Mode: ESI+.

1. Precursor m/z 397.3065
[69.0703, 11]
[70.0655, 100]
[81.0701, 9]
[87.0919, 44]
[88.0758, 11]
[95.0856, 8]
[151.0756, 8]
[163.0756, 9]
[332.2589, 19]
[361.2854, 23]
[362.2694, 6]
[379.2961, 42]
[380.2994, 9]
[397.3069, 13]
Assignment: Best ion formula, uncertain: C22H41N2O4+. (p = 0.73). tR 234 s.
Fragment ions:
69.0703: C5H9+
70.0655: C4H8N+
81.0701: C6H9+
87.0919: C4H11N2+
88.0758: C4H10NO+
95.0856: C7H11+
151.0756: C9H11O2+
163.0756: C10H11O2+
332.2589: C21H34NO2+ loss of CH7NO2
361.2854: C22H37N2O2+ loss of 2 H2O
362.2694: C22H36NO3+ loss of H2O + NH3
379.2961: C22H39N2O3+ loss of H2O
397.3069: precursor

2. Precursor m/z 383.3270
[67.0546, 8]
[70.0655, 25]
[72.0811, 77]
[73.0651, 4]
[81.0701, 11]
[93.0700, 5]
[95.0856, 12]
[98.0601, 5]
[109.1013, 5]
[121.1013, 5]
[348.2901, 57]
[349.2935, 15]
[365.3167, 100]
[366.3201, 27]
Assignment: Ion C22H43N2O3+, likely [M+H]+ of C22H42N2O3; structure open. (p = 0.97). tR 228 s.
Fragment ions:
67.0546: C5H7+
70.0655: C4H8N+
72.0811: C4H10N+
73.0651: C4H9O+
81.0701: C6H9+
93.0700: C7H9+
95.0856: C7H11+
98.0601: C5H8NO+
109.1013: C8H13+
348.2901: C22H38NO2+ loss of H2O + NH3
365.3167: C22H41N2O2+ loss of H2O

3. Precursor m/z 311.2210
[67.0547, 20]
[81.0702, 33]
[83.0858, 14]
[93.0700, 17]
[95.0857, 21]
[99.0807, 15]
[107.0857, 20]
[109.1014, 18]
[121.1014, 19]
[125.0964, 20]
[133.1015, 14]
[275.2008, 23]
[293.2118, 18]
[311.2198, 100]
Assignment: Not annotated. tR 229 s.

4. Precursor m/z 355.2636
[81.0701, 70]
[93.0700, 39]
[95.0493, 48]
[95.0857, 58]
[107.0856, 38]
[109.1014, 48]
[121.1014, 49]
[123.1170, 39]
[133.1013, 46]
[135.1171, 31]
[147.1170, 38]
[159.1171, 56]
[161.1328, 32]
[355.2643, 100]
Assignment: Composition C24H35O2+; not identified further. Likely class: Steroids and steroid derivatives. (p = 1.00). tR 227 s.
Fragment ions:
81.0701: C6H9+
93.0700: C7H9+
95.0493: C6H7O+
95.0857: C7H11+
107.0856: C8H11+
109.1014: C8H13+
123.1170: C9H15+
147.1170: C11H15+
159.1171: C12H15+
161.1328: C12H17+
355.2643: precursor
Chance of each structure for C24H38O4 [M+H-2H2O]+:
Apocholic acid, CC(CCC(=O)O)C1CCC2=C3CCC4CC(O)CCC4(C)C3CC(O)C21C 0.27
CC(CCC(=O)O)C1CCC2C3C(O)CC4CCC=CC4(C)C3CC(O)C12C 0.11
not listed 0.62

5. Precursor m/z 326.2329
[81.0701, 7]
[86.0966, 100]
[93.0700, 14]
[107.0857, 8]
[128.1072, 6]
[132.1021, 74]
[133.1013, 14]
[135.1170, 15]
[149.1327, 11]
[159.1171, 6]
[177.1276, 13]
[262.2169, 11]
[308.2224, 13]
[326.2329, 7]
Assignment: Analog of 3-hydroxylauroyl leucine (CCCCCCCCCC(O)CC(=O)NC(CC(C)C)C(=O)O); mass difference -4.0313, -H4. So [M+H]+ of C18H31NO4. Likely change: four fewer hydrogens (two more double bonds or rings). The link is tentative. tR 230 s.
Fragment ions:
81.0701: C6H9+
86.0966: C5H12N+
93.0700: C7H9+
107.0857: C8H11+
132.1021: C6H14NO2+
159.1171: C12H15+
177.1276: C12H17O+
262.2169: C17H28NO+ loss of CH2O2 + H2O
308.2224: C18H30NO3+ loss of H2O
326.2329: precursor

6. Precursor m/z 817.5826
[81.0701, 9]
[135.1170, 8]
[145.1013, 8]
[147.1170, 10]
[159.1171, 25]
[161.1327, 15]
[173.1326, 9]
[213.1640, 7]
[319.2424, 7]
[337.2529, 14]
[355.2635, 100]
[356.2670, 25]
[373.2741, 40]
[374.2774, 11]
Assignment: Composition C48H81O10+; not identified further. (p = 1.00). tR 227 s.
Fragment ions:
81.0701: C6H9+
145.1013: C11H13+
147.1170: C11H15+
159.1171: C12H15+
161.1327: C12H17+
173.1326: C13H17+
213.1640: C16H21+
319.2424: C24H31+
337.2529: C24H33O+
355.2635: C24H35O2+
373.2741: C24H37O3+
Chance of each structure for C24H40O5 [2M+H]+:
Muricholic acid, CC(CCC(=O)O)C1CCC2C3C(O)C(O)C4CC(O)CCC4(C)C3CCC12C 0.30
not listed 0.70

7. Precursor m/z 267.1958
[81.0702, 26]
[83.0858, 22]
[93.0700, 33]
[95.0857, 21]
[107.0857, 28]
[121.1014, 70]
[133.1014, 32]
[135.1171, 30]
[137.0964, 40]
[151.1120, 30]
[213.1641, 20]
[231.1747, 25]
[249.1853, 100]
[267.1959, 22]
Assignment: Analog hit: FA 18:2;O3 | [M+H-2H2O]+ | delta -26.0157 | -C2H2. That gives C16H27O3+. The formula is firmer than the structure. tR 225 s.
Fragment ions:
81.0702: C6H9+
83.0858: C6H11+
93.0700: C7H9+
95.0857: C7H11+
107.0857: C8H11+
137.0964: C9H13O+
151.1120: C10H15O+
213.1641: C16H21+ loss of 3 H2O
231.1747: C16H23O+ loss of 2 H2O
249.1853: C16H25O2+ loss of H2O
267.1959: precursor

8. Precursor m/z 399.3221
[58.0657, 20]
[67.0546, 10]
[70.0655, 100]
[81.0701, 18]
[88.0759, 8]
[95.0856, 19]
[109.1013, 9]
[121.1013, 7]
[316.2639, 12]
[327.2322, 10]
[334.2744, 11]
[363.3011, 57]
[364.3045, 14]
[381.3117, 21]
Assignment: Ion C22H43N2O4+, likely [M+H]+ of C22H42N2O4; structure open. (p = 0.91). tR 225 s.
Fragment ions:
58.0657: C3H8N+
67.0546: C5H7+
70.0655: C4H8N+
81.0701: C6H9+
88.0759: C4H10NO+
95.0856: C7H11+
109.1013: C8H13+
316.2639: C21H34NO+ loss of CH9NO3
334.2744: C21H36NO2+ loss of CH7NO2
363.3011: C22H39N2O2+ loss of 2 H2O
381.3117: C22H41N2O3+ loss of H2O

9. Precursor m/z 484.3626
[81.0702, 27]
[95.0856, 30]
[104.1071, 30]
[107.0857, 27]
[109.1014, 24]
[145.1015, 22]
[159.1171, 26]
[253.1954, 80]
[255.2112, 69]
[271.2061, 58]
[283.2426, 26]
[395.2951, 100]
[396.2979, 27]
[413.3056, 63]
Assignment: Composition C27H50NO6+; not identified further. (p = 0.98). tR 229 s.
Fragment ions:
81.0702: C6H9+
95.0856: C7H11+
107.0857: C8H11+
109.1014: C8H13+
145.1015: C11H13+
159.1171: C12H15+
253.1954: C19H25+
255.2112: C19H27+
395.2951: C27H39O2+ loss of H11NO4
413.3056: C27H41O3+ loss of H9NO3

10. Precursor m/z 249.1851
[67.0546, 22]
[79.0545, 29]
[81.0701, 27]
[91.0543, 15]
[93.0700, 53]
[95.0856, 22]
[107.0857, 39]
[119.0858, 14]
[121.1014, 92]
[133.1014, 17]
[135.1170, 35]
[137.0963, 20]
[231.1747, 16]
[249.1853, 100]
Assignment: Composition C16H25O2+; not identified further. (p = 1.00). tR 225 s.
Fragment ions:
67.0546: C5H7+
79.0545: C6H7+
81.0701: C6H9+
91.0543: C7H7+
93.0700: C7H9+
95.0856: C7H11+
107.0857: C8H11+
119.0858: C9H11+
137.0963: C9H13O+
231.1747: C16H23O+ loss of H2O
249.1853: precursor

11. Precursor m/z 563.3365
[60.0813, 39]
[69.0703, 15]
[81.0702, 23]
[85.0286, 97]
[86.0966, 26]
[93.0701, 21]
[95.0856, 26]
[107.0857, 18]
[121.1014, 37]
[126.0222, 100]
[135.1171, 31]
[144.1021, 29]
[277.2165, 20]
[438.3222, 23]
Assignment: Ion C27H51N2O8S+, likely [M+H]+ of C27H50N2O8S; structure open. (p = 0.92). tR 231 s.
Fragment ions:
60.0813: C3H10N+
69.0703: C5H9+
81.0702: C6H9+
85.0286: C4H5O2+
86.0966: C5H12N+
93.0701: C7H9+
95.0856: C7H11+
107.0857: C8H11+
126.0222: C2H8NO3S+
144.1021: C7H14NO2+
277.2165: C18H29O2+
438.3222: C25H44NO5+
Chance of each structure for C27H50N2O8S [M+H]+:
C[N+](C)(C)CC(CC(=O)[O-])OC(=O)CCCCCCCC=CCCCCCCCC(=O)NCCS(=O)(=O)O (in silico) 0.19
not listed 0.81

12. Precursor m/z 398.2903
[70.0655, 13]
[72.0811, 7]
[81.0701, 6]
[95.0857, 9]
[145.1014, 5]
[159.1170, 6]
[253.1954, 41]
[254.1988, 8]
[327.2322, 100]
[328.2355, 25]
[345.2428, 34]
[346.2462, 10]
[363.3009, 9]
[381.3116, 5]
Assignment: Ion C22H40NO5+, likely [M+NH4]+ of C22H36O5; structure open. Likely class: Steroids and steroid derivatives. (p = 0.98). tR 227 s.
Fragment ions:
81.0701: C6H9+
95.0857: C7H11+
145.1014: C11H13+
159.1170: C12H15+
253.1954: C19H25+
327.2322: C22H31O2+ loss of H9NO3
345.2428: C22H33O3+ loss of 2 H2O + NH3
Chance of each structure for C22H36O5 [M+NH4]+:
Bisnorcholic acid, CC(C(=O)O)C1CCC2C3C(O)CC4CC(O)CCC4(C)C3CC(O)C12C 0.19
Dinoravicholic acid, CC(C(=O)O)C1C(O)CC2C3C(O)CC4CC(O)CCC4(C)C3CCC21C 0.05
CC12CCC(O)CC1CC(O)C1C3CCC(CCCC(=O)O)C3C(O)CC12 0.05
Dinorhyocholic acid, CC(C(=O)O)C1CCC2C3C(O)C(O)C4CC(O)CCC4(C)C3CCC12C 0.03
CC(C(=O)O)C1CCC2C3CCC4CC(O)(O)CCC4(C)C3CC(O)C12C 0.03
not listed 0.65

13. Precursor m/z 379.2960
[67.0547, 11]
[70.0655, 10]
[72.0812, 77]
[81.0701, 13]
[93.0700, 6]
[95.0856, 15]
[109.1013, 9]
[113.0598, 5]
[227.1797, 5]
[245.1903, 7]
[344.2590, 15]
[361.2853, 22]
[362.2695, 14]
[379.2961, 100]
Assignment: Ion C22H39N2O3+, likely [M+H]+ of C22H38N2O3; structure open. (p = 0.84). tR 224 s.
Fragment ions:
67.0547: C5H7+
70.0655: C4H8N+
72.0812: C4H10N+
81.0701: C6H9+
93.0700: C7H9+
95.0856: C7H11+
109.1013: C8H13+
113.0598: C6H9O2+
245.1903: C17H25O+
344.2590: C22H34NO2+ loss of H2O + NH3
361.2853: C22H37N2O2+ loss of H2O
362.2695: C22H36NO3+ loss of NH3
379.2961: precursor

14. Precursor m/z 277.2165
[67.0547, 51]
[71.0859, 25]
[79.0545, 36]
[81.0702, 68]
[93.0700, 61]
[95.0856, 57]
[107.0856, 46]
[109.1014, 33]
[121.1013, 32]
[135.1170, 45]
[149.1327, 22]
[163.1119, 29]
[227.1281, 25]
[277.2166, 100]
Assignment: Composition C18H29O2+; not identified further. (p = 1.00). tR 223 s.
Fragment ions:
67.0547: C5H7+
71.0859: C5H11+
79.0545: C6H7+
81.0702: C6H9+
93.0700: C7H9+
95.0856: C7H11+
107.0856: C8H11+
109.1014: C8H13+
149.1327: C11H17+
163.1119: C11H15O+
277.2166: precursor

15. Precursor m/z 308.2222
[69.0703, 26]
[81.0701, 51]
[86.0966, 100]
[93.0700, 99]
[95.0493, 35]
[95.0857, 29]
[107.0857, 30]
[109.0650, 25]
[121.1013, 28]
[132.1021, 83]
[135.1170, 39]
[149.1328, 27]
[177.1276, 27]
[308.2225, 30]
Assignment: Composition C18H30NO3+; not identified further. Likely class: Carboxylic acids and derivatives. (p = 1.00). tR 229 s.
Fragment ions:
69.0703: C5H9+
81.0701: C6H9+
86.0966: C5H12N+
93.0700: C7H9+
95.0493: C6H7O+
95.0857: C7H11+
107.0857: C8H11+
109.0650: C7H9O+
132.1021: C6H14NO2+
149.1328: C11H17+
177.1276: C12H17O+
308.2225: precursor

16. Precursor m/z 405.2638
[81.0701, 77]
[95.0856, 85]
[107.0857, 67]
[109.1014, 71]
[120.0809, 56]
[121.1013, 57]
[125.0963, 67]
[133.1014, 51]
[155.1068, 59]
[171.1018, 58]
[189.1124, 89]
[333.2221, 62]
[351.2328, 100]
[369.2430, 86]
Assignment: Level 4: C24H36O5 | [M+H]+. tR 234 s.
Fragment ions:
81.0701: C6H9+
95.0856: C7H11+
107.0857: C8H11+
109.1014: C8H13+
125.0963: C8H13O+
155.1068: C9H15O2+
171.1018: C9H15O3+
189.1124: C9H17O4+
333.2221: C24H29O+ loss of H8O4
351.2328: C24H31O2+ loss of 3 H2O
369.2430: C24H33O3+ loss of 2 H2O

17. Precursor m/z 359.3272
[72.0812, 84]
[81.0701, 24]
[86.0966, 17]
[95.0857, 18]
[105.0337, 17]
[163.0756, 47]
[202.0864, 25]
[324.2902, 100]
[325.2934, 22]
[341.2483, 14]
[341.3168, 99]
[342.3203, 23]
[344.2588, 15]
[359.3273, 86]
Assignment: Ion C20H43N2O3+, likely [M+H]+ of C20H42N2O3; structure open. (p = 0.85). tR 231 s.
Fragment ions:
72.0812: C4H10N+
81.0701: C6H9+
86.0966: C5H12N+
95.0857: C7H11+
105.0337: C7H5O+
324.2902: C20H38NO2+ loss of H2O + NH3
341.3168: C20H41N2O2+ loss of H2O
359.3273: precursor
Chance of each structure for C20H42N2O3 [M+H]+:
NCCCCNC(=O)CCCCCCCCC(O)CCCCCCO (in silico) 0.06
NCCCCNC(=O)CCCCCCCC(O)CCCCCCCO (in silico) 0.05
not listed 0.89

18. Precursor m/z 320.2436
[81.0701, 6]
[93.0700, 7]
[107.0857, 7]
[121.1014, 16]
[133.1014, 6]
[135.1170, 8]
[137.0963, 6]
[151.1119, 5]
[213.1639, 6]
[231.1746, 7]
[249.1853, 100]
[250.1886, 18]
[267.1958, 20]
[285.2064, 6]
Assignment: Ion C16H34NO5+, likely [M+NH4]+ of C16H30O5; structure open. (p = 0.99). tR 226 s.
Fragment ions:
81.0701: C6H9+
93.0700: C7H9+
107.0857: C8H11+
137.0963: C9H13O+
151.1119: C10H15O+
231.1746: C16H23O+ loss of H11NO4
249.1853: C16H25O2+ loss of H9NO3
267.1958: C16H27O3+ loss of 2 H2O + NH3
285.2064: C16H29O4+ loss of H2O + NH3

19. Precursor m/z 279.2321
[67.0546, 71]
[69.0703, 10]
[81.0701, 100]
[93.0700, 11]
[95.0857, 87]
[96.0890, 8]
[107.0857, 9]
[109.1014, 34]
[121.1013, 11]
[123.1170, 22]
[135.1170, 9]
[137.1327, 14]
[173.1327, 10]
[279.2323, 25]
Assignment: Composition C18H31O2+; not identified further. Likely class: Fatty Acyls. (p = 1.00). tR 234 s.
Fragment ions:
67.0546: C5H7+
69.0703: C5H9+
81.0701: C6H9+
93.0700: C7H9+
95.0857: C7H11+
107.0857: C8H11+
109.1014: C8H13+
123.1170: C9H15+
137.1327: C10H17+
279.2323: precursor

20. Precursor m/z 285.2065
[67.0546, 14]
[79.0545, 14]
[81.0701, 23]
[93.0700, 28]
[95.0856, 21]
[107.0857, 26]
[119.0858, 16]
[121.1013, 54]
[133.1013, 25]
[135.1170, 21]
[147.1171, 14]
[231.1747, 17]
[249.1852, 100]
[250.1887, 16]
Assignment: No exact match. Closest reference: FA 18:2;O3 ([M+H-H2O]+ 311.2217), shifted by -26.0157 (-C2H2). That gives C16H29O4+. The scaffold is a hypothesis. tR 227 s.
Fragment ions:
67.0546: C5H7+
79.0545: C6H7+
81.0701: C6H9+
93.0700: C7H9+
95.0856: C7H11+
107.0857: C8H11+
119.0858: C9H11+
147.1171: C11H15+
231.1747: C16H23O+ loss of 3 H2O
249.1852: C16H25O2+ loss of 2 H2O

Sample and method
Organism: Mus musculus
Acquired on: Q Exactive
Method: C18 positive mode DDA Q Exactive
Material: feces
Dataset: Maternal Infant Mouse Antibiotics
Tags: antibiotics, milk
